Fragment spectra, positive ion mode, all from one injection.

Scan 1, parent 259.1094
strong (>30%): 143.073 [C10H9N+•] 156.081 [C11H10N+] 200.071 [C12H10NO2+] 259.108 [C14H15N2O3+ (precursor)]
medium (5-30%): 171.090 173.108 [C11H13N2+] 215.119 [C13H15N2O+] 217.097 [C12H13N2O2+] 223.169
weak (<5%): 225.887
Best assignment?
The ion is C14H15N2O3+. Class: Carboxylic acids and derivatives. RT 3050 s.

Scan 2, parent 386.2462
strong (>30%): 313.228 [C20H29N2O+] 358.249 [C21H32N3O2+] 386.244 [C22H32N3O3+ (precursor)]
medium (5-30%): 124.113 [C8H14N+] 341.222 [C21H29N2O2+] 368.241
weak (<5%): 215.118 243.149 318.375 364.040
Annotation?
Likely formula C22H31N3O3 ([M+H]+, ion C22H32N3O3+). Class: Carboxylic acids and derivatives. RT 3048 s.

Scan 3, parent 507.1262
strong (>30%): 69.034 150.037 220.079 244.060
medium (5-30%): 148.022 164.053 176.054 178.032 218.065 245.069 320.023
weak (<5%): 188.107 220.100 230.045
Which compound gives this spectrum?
No confident match or formula. RT 3097 s.

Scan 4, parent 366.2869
strong (>30%): 57.035 [C3H5O+]
medium (5-30%): 59.050 [C3H7O+] 99.081 [C6H11O+] 115.076 [C6H11O2+] 157.122 [C9H17O2+]
weak (<5%): 117.092
Annotation?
Likely formula C18H36O6 ([M+NH4]+, ion C18H40NO6+). RT 3083 s.
Structure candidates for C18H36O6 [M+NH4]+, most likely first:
C=CCOCC(C)OCC(C)OCC(C)OCC(C)OCC(C)O, p=0.38
C=CCOC(C)COC(C)COC(C)COC(C)COC(C)CO, p=0.17
CC1COC(C)COC(C)COC(C)COC(C)COC(C)CO1, p=0.16
none of these, p=0.29

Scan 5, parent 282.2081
strong (>30%): 240.196 [C14H26NO2+]
medium (5-30%): 207.174 [C14H23O+] 222.185 [C14H24NO+]
Annotation?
Tentative composition C16H28NO3+. RT 3088 s.

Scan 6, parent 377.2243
strong (>30%): 269.154 [C18H21O2+] 377.222 [C24H29N2O2+ (precursor)]
medium (5-30%): 349.229 [C23H29N2O+] 359.212 [C24H27N2O+]
weak (<5%): 113.142 161.071 [C9H9N2O+] 179.162 182.146 278.106 [C17H14N2O2+•] 336.178 344.842
What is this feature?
Tentative composition C24H29N2O2+. RT 3064 s.

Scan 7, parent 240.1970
strong (>30%): 222.185 [C14H24NO+] 240.196 [C14H26NO2+ (precursor)]
medium (5-30%): 194.192 [C13H24N+]
weak (<5%): 177.164 [C13H21+] 186.970 192.116 194.162
Annotation?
The ion is C14H26NO2+. RT 3081 s.

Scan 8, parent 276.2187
strong (>30%): 104.071 [C4H10NO2+] 122.082 [C4H12NO3+] 258.207 [C14H28NO3+]
medium (5-30%): 56.051 86.061 [C4H8NO+]
weak (<5%): 57.035 [C3H5O+] 229.930 258.232 276.220 [C14H30NO4+ (precursor)]
Annotation?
Likely formula C14H29NO4 ([M+H]+, ion C14H30NO4+). RT 3091 s.
Structure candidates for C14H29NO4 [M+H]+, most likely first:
N-[1,3-dihydroxy-2-(hydroxymethyl)propan-2-yl]decanamide, CCCCCCCCCC(=O)NC(CO)(CO)CO, p=0.15
CCCCCCCCCC(=O)OCC(N)(CO)CO (in silico), p=0.08
[bis(2-hydroxyethyl)amino] decanoate, CCCCCCCCCC(=O)ON(CCO)CCO, p=0.05
none of these, p=0.72

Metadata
Organism or sample type: Streptomyces coelicolor
Acquired on: Diones UltiMate 3000
Preparation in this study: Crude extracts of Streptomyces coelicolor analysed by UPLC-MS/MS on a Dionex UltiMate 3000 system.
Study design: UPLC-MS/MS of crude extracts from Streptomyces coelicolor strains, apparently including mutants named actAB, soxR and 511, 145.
Dataset: Streptomyces data August 2019
MassIVE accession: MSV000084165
